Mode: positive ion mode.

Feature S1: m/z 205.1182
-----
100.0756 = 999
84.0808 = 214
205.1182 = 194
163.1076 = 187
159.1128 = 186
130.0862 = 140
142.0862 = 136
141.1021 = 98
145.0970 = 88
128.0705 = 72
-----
Likely formula C8H16N2O4 ([M+H]+, ion C8H17N2O4+). Likely class: Carboxylic acids and derivatives. Estimated probability 1.00. Observed at 0.4 min.
Ranked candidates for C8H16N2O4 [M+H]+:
- N(6)-acetyl-N(6)-hydroxy-lysine, CC(=O)N(O)CCCCC(N)C(=O)O 34%
- something else 66%

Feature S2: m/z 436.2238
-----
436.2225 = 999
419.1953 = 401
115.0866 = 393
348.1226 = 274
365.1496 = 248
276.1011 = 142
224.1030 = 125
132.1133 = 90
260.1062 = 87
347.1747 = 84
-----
Ion C25H30N3O4+; neutral C25H29N3O4, RDBE 13; structure open. Observed at 0.5 min.

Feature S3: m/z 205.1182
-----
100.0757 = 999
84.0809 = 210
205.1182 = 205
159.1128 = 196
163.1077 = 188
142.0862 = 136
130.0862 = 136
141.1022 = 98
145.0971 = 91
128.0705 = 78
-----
Likely formula C8H16N2O4 ([M+H]+, ion C8H17N2O4+). Estimated probability 1.00. Observed at 0.5 min.
Ranked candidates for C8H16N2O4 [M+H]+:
- N(6)-acetyl-N(6)-hydroxy-lysine, CC(=O)N(O)CCCCC(N)C(=O)O 34%
- something else 66%

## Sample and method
Species: Escherichia coli
Acquired on: Q Exactive
Preparation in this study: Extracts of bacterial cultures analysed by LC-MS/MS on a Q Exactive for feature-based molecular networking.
Sample metadata: strain: Nissle
Title: LC-MS viewer Example Data E. coli Nissel
Keywords: LC-MS viewer, Feature-based Molecular Networking, Metabolomics, Test Data, KO Mutant, E. coli Nissel
